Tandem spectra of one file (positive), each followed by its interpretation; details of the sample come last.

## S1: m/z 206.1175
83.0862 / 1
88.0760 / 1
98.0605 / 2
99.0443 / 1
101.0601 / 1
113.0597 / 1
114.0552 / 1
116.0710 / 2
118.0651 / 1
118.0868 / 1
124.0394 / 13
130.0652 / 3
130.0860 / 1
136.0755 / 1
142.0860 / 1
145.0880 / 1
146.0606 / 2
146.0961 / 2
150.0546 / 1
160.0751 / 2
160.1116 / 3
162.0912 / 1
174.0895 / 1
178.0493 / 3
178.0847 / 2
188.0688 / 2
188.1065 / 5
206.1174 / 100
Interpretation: The ion is C12H16NO2+. Retention time: 1.9 min.
Annotated peaks: 206.1174: C12H16NO2+ precursor | 162.0912: C10H12NO+ | 150.0546: C8H8NO2+ | 146.0961: C10H12N+ | 146.0606: C9H8NO+ | 142.0860: C7H12NO2+ | 136.0755: C8H10NO+ | 130.0860: C6H12NO2+ | 130.0652: C9H8N+ | 124.0394: C6H6NO2+ | 118.0868: C5H12NO2+ | 118.0651: C8H8N+ | 116.0710: C5H10NO2+ | 114.0552: C5H8NO2+ | 113.0597: C6H9O2+ | 101.0601: C5H9O2+ | 99.0443: C5H7O2+ | 98.0605: C5H8NO+ | 88.0760: C4H10NO+ | 83.0862: C6H11+

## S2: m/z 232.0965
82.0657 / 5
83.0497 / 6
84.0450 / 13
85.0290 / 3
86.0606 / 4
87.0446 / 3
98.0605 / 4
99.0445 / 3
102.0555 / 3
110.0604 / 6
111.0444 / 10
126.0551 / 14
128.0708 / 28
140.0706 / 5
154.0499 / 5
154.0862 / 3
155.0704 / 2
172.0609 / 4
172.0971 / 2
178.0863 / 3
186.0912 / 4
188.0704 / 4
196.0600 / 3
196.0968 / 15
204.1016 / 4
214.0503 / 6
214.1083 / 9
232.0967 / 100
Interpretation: The ion is C13H14NO3+. Retention time: 2.0 min.
Annotated peaks: 232.0967: C13H14NO3+ precursor | 204.1016: C12H14NO2+ | 188.0704: C11H10NO2+ | 186.0912: C12H12NO+ | 178.0863: C10H12NO2+ | 155.0704: C8H11O3+ | 154.0499: C7H8NO3+ | 140.0706: C7H10NO2+ | 128.0708: C6H10NO2+ | 126.0551: C6H8NO2+ | 111.0444: C6H7O2+ | 110.0604: C6H8NO+ | 102.0555: C4H8NO2+ | 99.0445: C5H7O2+ | 98.0605: C5H8NO+ | 87.0446: C4H7O2+ | 86.0606: C4H8NO+ | 85.0290: C4H5O2+ | 84.0450: C4H6NO+ | 83.0497: C5H7O+ | 82.0657: C5H8N+

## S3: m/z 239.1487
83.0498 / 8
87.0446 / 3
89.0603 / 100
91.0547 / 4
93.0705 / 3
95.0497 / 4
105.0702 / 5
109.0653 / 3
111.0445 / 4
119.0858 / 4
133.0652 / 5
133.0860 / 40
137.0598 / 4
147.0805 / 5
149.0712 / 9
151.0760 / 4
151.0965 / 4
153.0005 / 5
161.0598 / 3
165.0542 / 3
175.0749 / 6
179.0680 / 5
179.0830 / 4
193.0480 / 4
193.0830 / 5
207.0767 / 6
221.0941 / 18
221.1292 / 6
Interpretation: C10H23O6+; most likely C10H22O6 as [M+H]+. No structure assigned. Retention time: 2.0 min.
Annotated peaks: 151.0760: C9H11O2+ | 133.0860: C6H13O3+ | 105.0702: C8H9+ | 95.0497: C6H7O+ | 91.0547: C7H7+ | 89.0603: C4H9O2+ | 83.0498: C5H7O+
Possible structures for C10H22O6 [M+H]+ (probability): 0.31 pentaethylene glycol, OCCOCCOCCOCCOCCO | 0.69 other

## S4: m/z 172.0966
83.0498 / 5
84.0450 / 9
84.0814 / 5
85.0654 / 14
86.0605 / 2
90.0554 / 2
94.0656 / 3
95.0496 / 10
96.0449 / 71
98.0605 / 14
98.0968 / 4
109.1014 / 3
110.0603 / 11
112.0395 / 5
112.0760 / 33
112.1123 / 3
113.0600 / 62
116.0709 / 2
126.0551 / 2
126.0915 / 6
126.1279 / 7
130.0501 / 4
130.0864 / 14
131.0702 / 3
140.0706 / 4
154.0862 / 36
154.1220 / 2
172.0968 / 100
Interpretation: The ion is C8H14NO3+. Retention time: 2.0 min.
Annotated peaks: 172.0968: C8H14NO3+ precursor | 154.0862: C8H12NO2+ | 140.0706: C7H10NO2+ | 131.0702: C6H11O3+ | 130.0864: C6H12NO2+ | 130.0501: C5H8NO3+ | 126.0915: C7H12NO+ | 113.0600: C6H9O2+ | 112.0760: C6H10NO+ | 112.0395: C5H6NO2+ | 110.0603: C6H8NO+ | 98.0968: C6H12N+ | 98.0605: C5H8NO+ | 96.0449: C5H6NO+ | 95.0496: C6H7O+ | 85.0654: C5H9O+ | 84.0814: C5H10N+ | 84.0450: C4H6NO+ | 83.0498: C5H7O+

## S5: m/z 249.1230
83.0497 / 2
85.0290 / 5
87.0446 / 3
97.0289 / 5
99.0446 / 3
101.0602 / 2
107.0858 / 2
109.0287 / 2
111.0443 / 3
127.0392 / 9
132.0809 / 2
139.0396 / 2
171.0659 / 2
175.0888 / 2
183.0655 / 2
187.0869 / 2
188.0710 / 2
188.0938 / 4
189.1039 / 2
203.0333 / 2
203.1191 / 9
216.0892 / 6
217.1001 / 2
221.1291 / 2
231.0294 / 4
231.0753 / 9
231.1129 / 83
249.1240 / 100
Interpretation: The ion is C13H17N2O3+. Retention time: 2.0 min.
Annotated peaks: 249.1240: C13H17N2O3+ precursor | 231.1129: C13H15N2O2+ | 203.1191: C12H15N2O+ | 127.0392: C6H7O3+ | 97.0289: C5H5O2+ | 85.0290: C4H5O2+

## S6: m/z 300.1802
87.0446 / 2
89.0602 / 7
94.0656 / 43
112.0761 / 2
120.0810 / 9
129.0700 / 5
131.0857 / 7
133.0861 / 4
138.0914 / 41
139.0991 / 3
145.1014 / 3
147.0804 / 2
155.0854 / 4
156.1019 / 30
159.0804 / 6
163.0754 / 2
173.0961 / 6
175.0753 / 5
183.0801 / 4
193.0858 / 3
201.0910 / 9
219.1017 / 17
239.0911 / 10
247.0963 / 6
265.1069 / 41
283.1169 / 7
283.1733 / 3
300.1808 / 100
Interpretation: The ion is C15H26NO5+. Retention time: 2.1 min.
Annotated peaks: 300.1808: C15H26NO5+ precursor | 219.1017: C13H15O3+ | 201.0910: C13H13O2+ | 183.0801: C13H11O+ | 173.0961: C12H13O+ | 163.0754: C10H11O2+ | 159.0804: C11H11O+ | 156.1019: C8H14NO2+ | 155.0854: C12H11+ | 145.1014: C11H13+ | 138.0914: C8H12NO+ | 133.0861: C6H13O3+ | 131.0857: C10H11+ | 129.0700: C10H9+ | 120.0810: C8H10N+ | 112.0761: C6H10NO+ | 94.0656: C6H8N+ | 89.0602: C4H9O2+ | 87.0446: C4H7O2+

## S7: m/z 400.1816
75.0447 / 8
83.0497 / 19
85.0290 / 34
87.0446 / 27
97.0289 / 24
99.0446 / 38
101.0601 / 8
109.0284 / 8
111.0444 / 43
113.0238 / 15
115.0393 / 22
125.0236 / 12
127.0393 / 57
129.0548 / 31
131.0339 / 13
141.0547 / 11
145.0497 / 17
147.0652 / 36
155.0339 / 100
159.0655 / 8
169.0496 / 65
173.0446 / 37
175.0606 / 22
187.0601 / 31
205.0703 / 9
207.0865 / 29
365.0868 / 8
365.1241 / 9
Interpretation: C15H30NO11+; most likely C15H26O11 as [M+NH4]+. No structure assigned. Likely class: Organooxygen compounds. Retention time: 2.1 min.
Annotated peaks: 207.0865: C8H15O6+ | 187.0601: C8H11O5+ | 175.0606: C7H11O5+ | 173.0446: C7H9O5+ | 169.0496: C8H9O4+ | 159.0655: C7H11O4+ | 155.0339: C7H7O4+ | 147.0652: C6H11O4+ | 145.0497: C6H9O4+ | 141.0547: C7H9O3+ | 131.0339: C5H7O4+ | 129.0548: C6H9O3+ | 127.0393: C6H7O3+ | 125.0236: C6H5O3+ | 115.0393: C5H7O3+ | 113.0238: C5H5O3+ | 111.0444: C6H7O2+ | 109.0284: C6H5O2+ | 101.0601: C5H9O2+ | 99.0446: C5H7O2+ | 97.0289: C5H5O2+ | 87.0446: C4H7O2+ | 85.0290: C4H5O2+ | 83.0497: C5H7O+ | 75.0447: C3H7O2+

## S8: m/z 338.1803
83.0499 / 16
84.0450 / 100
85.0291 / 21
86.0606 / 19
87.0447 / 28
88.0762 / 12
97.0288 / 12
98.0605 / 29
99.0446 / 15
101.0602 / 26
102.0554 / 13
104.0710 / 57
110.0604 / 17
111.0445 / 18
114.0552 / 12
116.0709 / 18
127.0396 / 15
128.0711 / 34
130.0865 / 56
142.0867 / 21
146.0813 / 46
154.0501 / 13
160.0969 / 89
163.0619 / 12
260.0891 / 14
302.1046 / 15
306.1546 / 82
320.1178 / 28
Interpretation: C14H28NO8+; most likely C14H27NO8 as [M+H]+. No structure assigned. Likely class: Organooxygen compounds. Retention time: 2.2 min.
Annotated peaks: 260.0891: C11H16O7+• | 160.0969: C7H14NO3+ | 154.0501: C7H8NO3+ | 146.0813: C6H12NO3+ | 142.0867: C7H12NO2+ | 130.0865: C6H12NO2+ | 128.0711: C6H10NO2+ | 127.0396: C6H7O3+ | 116.0709: C5H10NO2+ | 114.0552: C5H8NO2+ | 111.0445: C6H7O2+ | 110.0604: C6H8NO+ | 104.0710: C4H10NO2+ | 102.0554: C4H8NO2+ | 101.0602: C5H9O2+ | 99.0446: C5H7O2+ | 98.0605: C5H8NO+ | 97.0288: C5H5O2+ | 88.0762: C4H10NO+ | 87.0447: C4H7O2+ | 86.0606: C4H8NO+ | 85.0291: C4H5O2+ | 84.0450: C4H6NO+ | 83.0499: C5H7O+

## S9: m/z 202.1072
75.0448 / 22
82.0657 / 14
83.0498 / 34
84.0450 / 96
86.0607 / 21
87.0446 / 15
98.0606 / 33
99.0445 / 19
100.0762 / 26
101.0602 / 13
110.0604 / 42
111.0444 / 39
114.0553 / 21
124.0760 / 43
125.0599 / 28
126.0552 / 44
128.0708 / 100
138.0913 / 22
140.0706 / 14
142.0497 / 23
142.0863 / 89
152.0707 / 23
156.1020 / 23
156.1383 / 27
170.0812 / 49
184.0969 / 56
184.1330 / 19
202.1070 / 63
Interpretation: The ion is C9H16NO4+. Retention time: 2.2 min.
Annotated peaks: 202.1070: C9H16NO4+ precursor | 184.0969: C9H14NO3+ | 170.0812: C8H12NO3+ | 156.1020: C8H14NO2+ | 152.0707: C8H10NO2+ | 142.0863: C7H12NO2+ | 142.0497: C6H8NO3+ | 140.0706: C7H10NO2+ | 138.0913: C8H12NO+ | 128.0708: C6H10NO2+ | 126.0552: C6H8NO2+ | 125.0599: C7H9O2+ | 124.0760: C7H10NO+ | 114.0553: C5H8NO2+ | 111.0444: C6H7O2+ | 110.0604: C6H8NO+ | 101.0602: C5H9O2+ | 100.0762: C5H10NO+ | 99.0445: C5H7O2+ | 98.0606: C5H8NO+ | 87.0446: C4H7O2+ | 86.0607: C4H8NO+ | 84.0450: C4H6NO+ | 83.0498: C5H7O+ | 82.0657: C5H8N+ | 75.0448: C3H7O2+

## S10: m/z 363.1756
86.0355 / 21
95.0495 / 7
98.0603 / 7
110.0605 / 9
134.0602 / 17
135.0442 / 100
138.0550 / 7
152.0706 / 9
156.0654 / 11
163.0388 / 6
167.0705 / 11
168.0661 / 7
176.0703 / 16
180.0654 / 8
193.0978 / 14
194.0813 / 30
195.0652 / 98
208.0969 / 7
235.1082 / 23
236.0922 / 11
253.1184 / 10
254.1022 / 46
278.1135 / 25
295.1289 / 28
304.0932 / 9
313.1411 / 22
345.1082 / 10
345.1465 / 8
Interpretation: C15H27N2O8+; most likely C15H26N2O8 as [M+H]+. No structure assigned. Likely class: Organooxygen compounds. Retention time: 2.2 min.
Annotated peaks: 313.1411: C14H21N2O6+ | 295.1289: C14H19N2O5+ | 254.1022: C12H16NO5+ | 253.1184: C12H17N2O4+ | 236.0922: C12H14NO4+ | 235.1082: C12H15N2O3+ | 195.0652: C10H11O4+ | 194.0813: C10H12NO3+ | 193.0978: C10H13N2O2+ | 180.0654: C9H10NO3+ | 176.0703: C10H10NO2+ | 168.0661: C8H10NO3+ | 167.0705: C9H11O3+ | 163.0388: C9H7O3+ | 156.0654: C7H10NO3+ | 152.0706: C8H10NO2+ | 138.0550: C7H8NO2+ | 135.0442: C8H7O2+ | 134.0602: C8H8NO+ | 110.0605: C6H8NO+ | 98.0603: C5H8NO+ | 95.0495: C6H7O+
Possible structures for C15H26N2O8 [M+H]+ (probability): 0.14 COC(=O)C1(OC)CC(O)C(NC(C)=O)C(C(NC(C)=O)C(C)O)O1 (in silico) | 0.86 other

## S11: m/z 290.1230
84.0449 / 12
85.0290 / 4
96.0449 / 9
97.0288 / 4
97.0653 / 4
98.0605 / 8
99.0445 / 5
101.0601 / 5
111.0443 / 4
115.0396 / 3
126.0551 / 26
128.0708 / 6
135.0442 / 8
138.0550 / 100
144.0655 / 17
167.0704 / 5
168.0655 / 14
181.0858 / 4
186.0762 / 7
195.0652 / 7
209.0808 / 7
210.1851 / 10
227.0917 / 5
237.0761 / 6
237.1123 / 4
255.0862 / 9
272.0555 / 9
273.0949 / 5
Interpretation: The ion is C12H20NO7+. Likely class: Organooxygen compounds. Retention time: 2.4 min.
Annotated peaks: 255.0862: C12H15O6+ | 237.0761: C12H13O5+ | 227.0917: C11H15O5+ | 209.0808: C11H13O4+ | 195.0652: C10H11O4+ | 186.0762: C8H12NO4+ | 181.0858: C10H13O3+ | 168.0655: C8H10NO3+ | 167.0704: C9H11O3+ | 144.0655: C6H10NO3+ | 138.0550: C7H8NO2+ | 135.0442: C8H7O2+ | 128.0708: C6H10NO2+ | 126.0551: C6H8NO2+ | 101.0601: C5H9O2+ | 99.0445: C5H7O2+ | 98.0605: C5H8NO+ | 96.0449: C5H6NO+ | 84.0449: C4H6NO+
Possible structures for C12H19NO7 [M+H]+ (probability): 0.13 C=C(C)C(=O)OC1OC(CO)C(O)C(O)C1NC(C)=O | 0.04 CC(=O)N(C(=O)C1CC1)C1C(O)OC(CO)C(O)C1O (in silico) | 0.03 C=C(C)C(=O)OCC1OC(O)C(NC(C)=O)C(O)C1O | 0.80 other

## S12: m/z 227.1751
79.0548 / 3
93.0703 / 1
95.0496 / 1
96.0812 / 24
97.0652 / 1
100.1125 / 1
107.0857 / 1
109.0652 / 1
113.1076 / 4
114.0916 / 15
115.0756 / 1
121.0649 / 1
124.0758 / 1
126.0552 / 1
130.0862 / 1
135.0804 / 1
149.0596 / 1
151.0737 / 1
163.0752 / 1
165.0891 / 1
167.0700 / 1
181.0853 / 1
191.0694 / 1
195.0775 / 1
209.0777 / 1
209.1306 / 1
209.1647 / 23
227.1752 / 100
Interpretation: The ion is C12H23N2O2+. Retention time: 2.4 min.
Annotated peaks: 227.1752: C12H23N2O2+ precursor | 209.1647: C12H21N2O+ | 130.0862: C6H12NO2+ | 121.0649: C8H9O+ | 115.0756: C6H11O2+ | 114.0916: C6H12NO+ | 113.1076: C6H13N2+ | 97.0652: C6H9O+ | 96.0812: C6H10N+ | 79.0548: C6H7+

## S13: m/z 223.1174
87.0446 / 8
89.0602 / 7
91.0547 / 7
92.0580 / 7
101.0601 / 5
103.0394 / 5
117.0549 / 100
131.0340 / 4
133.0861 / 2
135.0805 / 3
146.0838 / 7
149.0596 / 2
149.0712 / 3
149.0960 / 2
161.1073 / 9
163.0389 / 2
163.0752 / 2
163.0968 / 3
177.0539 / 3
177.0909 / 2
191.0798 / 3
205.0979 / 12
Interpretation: C9H19O6+; most likely C9H18O6 as [M+H]+. No structure assigned. Retention time: 2.4 min.
Annotated peaks: 117.0549: C5H9O3+ | 103.0394: C4H7O3+ | 101.0601: C5H9O2+ | 91.0547: C7H7+ | 89.0602: C4H9O2+ | 87.0446: C4H7O2+

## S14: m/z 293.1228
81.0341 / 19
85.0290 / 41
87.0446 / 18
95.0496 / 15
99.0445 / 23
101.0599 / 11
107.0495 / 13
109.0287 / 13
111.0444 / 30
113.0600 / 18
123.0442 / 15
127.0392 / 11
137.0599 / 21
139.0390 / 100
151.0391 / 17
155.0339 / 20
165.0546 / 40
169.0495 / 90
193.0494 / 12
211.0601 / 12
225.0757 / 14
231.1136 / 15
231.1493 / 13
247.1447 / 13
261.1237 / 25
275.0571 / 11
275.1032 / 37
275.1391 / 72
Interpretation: C12H21O8+; most likely C12H20O8 as [M+H]+. No structure assigned. Retention time: 2.4 min.
Annotated peaks: 225.0757: C11H13O5+ | 211.0601: C10H11O5+ | 193.0494: C10H9O4+ | 165.0546: C9H9O3+ | 155.0339: C7H7O4+ | 151.0391: C8H7O3+ | 139.0390: C7H7O3+ | 137.0599: C8H9O2+ | 127.0392: C6H7O3+ | 123.0442: C7H7O2+ | 113.0600: C6H9O2+ | 111.0444: C6H7O2+ | 109.0287: C6H5O2+ | 107.0495: C7H7O+ | 101.0599: C5H9O2+ | 99.0445: C5H7O2+ | 95.0496: C6H7O+ | 87.0446: C4H7O2+ | 85.0290: C4H5O2+ | 81.0341: C5H5O+

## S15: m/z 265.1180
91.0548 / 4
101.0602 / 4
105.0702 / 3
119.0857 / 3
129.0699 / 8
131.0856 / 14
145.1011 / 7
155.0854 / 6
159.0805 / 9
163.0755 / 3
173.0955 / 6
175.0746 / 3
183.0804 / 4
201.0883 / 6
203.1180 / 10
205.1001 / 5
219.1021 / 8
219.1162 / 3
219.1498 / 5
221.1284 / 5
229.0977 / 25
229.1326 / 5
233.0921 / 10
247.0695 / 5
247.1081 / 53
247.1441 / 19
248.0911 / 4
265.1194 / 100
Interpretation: The ion is C13H17N2O4+. Retention time: 2.4 min.
Annotated peaks: 265.1194: C13H17N2O4+ precursor | 247.1081: C13H15N2O3+ | 233.0921: C12H13N2O3+ | 229.0977: C13H13N2O2+ | 221.1284: C12H17N2O2+ | 203.1180: C12H15N2O+ | 201.0883: C8H13N2O4+ | 163.0755: C10H11O2+ | 159.0805: C11H11O+ | 155.0854: C12H11+ | 145.1011: C11H13+ | 131.0856: C10H11+ | 129.0699: C10H9+ | 119.0857: C9H11+ | 105.0702: C8H9+ | 101.0602: C5H9O2+ | 91.0548: C7H7+

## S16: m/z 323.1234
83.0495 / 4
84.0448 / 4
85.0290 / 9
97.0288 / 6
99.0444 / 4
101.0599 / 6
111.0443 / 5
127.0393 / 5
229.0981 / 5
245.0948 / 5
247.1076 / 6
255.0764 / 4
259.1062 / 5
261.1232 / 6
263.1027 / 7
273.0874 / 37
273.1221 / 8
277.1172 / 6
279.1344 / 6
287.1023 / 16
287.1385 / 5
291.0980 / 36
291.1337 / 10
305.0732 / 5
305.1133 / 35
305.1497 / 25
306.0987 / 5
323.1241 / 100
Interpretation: The ion is C15H19N2O6+. Retention time: 2.5 min.
Annotated peaks: 323.1241: C15H19N2O6+ precursor | 306.0987: C15H16NO6+ | 305.1133: C15H17N2O5+ | 291.0980: C14H15N2O5+ | 279.1344: C14H19N2O4+ | 273.0874: C14H13N2O4+ | 263.1027: C13H15N2O4+ | 259.1062: C11H17NO6+• | 255.0764: C14H11N2O3+ | 247.1076: C13H15N2O3+ | 229.0981: C13H13N2O2+ | 127.0393: C6H7O3+ | 111.0443: C6H7O2+ | 101.0599: C5H9O2+ | 99.0444: C5H7O2+ | 97.0288: C5H5O2+ | 85.0290: C4H5O2+ | 84.0448: C4H6NO+ | 83.0495: C5H7O+

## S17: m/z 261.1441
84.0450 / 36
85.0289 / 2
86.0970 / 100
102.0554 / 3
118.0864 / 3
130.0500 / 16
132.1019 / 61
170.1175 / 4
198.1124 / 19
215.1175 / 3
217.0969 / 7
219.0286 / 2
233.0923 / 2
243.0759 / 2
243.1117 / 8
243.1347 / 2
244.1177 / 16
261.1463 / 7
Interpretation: Level 2: gamma-Glutamylleucine | C11H20N2O5 | [M+H]+ | CC(C)CC(NC(=O)CCC(N)C(=O)O)C(=O)O Regioisomers cannot be ruled out by MS2. Compound class: Organic acids and derivatives / Carboxylic acids and derivatives. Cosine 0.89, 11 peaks. Retention time: 2.5 min.
Annotated peaks: 261.1463: C11H21N2O5+ precursor | 244.1177: C11H18NO5+ | 243.1347: C11H19N2O4+ | 198.1124: C10H16NO3+ | 170.1175: C9H16NO2+ | 132.1019: C6H14NO2+ | 130.0500: C5H8NO3+ | 102.0554: C4H8NO2+ | 86.0970: C5H12N+ | 84.0450: C4H6NO+

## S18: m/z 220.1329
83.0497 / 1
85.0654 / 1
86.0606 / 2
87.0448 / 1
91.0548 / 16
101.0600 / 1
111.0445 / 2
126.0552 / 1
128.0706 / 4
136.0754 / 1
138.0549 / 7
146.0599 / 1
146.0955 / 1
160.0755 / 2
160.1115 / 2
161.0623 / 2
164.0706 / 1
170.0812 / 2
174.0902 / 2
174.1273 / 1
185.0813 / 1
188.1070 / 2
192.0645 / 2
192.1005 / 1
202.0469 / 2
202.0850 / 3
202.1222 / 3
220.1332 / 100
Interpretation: The ion is C13H18NO2+. Retention time: 2.5 min.
Annotated peaks: 220.1332: C13H18NO2+ precursor | 188.1070: C12H14NO+ | 174.1273: C12H16N+ | 164.0706: C9H10NO2+ | 160.0755: C10H10NO+ | 146.0599: C9H8NO+ | 138.0549: C7H8NO2+ | 136.0754: C8H10NO+ | 128.0706: C6H10NO2+ | 126.0552: C6H8NO2+ | 111.0445: C6H7O2+ | 101.0600: C5H9O2+ | 91.0548: C7H7+ | 87.0448: C4H7O2+ | 86.0606: C4H8NO+ | 85.0654: C5H9O+ | 83.0497: C5H7O+

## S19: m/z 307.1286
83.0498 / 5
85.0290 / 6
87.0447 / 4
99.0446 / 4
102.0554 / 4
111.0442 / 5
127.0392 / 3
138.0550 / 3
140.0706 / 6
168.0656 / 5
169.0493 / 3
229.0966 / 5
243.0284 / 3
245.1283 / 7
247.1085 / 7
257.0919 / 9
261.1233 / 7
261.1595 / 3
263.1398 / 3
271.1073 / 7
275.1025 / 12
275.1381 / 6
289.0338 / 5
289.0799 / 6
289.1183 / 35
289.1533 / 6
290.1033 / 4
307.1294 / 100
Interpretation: The ion is C15H19N2O5+. Retention time: 2.5 min.
Annotated peaks: 307.1294: C15H19N2O5+ precursor | 290.1033: C15H16NO5+ | 289.1183: C15H17N2O4+ | 275.1025: C14H15N2O4+ | 263.1398: C14H19N2O3+ | 261.1233: C14H17N2O3+ | 257.0919: C14H13N2O3+ | 247.1085: C13H15N2O3+ | 245.1283: C14H17N2O2+ | 169.0493: C8H9O4+ | 168.0656: C8H10NO3+ | 140.0706: C7H10NO2+ | 138.0550: C7H8NO2+ | 127.0392: C6H7O3+ | 111.0442: C6H7O2+ | 102.0554: C4H8NO2+ | 99.0446: C5H7O2+ | 87.0447: C4H7O2+ | 85.0290: C4H5O2+ | 83.0498: C5H7O+

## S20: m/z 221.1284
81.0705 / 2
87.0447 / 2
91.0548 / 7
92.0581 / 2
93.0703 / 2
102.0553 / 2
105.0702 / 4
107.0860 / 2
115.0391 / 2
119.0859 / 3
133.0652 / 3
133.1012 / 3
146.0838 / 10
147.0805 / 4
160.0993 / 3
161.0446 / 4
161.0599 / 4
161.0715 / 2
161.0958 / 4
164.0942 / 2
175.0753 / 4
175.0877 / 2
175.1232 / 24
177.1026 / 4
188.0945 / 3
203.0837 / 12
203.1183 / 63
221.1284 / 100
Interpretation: C12H17N2O2+; most likely C12H16N2O2 as [M+H]+. No structure assigned. Retention time: 2.6 min.
Annotated peaks: 221.1284: C12H17N2O2+ precursor | 203.1183: C12H15N2O+ | 177.1026: C10H13N2O+ | 175.1232: C11H15N2+ | 175.0753: C11H11O2+ | 161.0958: C11H13O+ | 161.0599: C10H9O2+ | 147.0805: C10H11O+ | 146.0838: C9H10N2+• | 133.1012: C10H13+ | 133.0652: C9H9O+ | 119.0859: C9H11+ | 105.0702: C8H9+ | 91.0548: C7H7+

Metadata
Source given for the study: environmental samples
Instrument: Q Exactive
Preparation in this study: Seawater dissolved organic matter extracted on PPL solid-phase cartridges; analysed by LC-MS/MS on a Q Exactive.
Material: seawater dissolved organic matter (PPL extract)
Extract: PPL solid phase extraction
Setting: coastal survey (MBHUI)
Dataset: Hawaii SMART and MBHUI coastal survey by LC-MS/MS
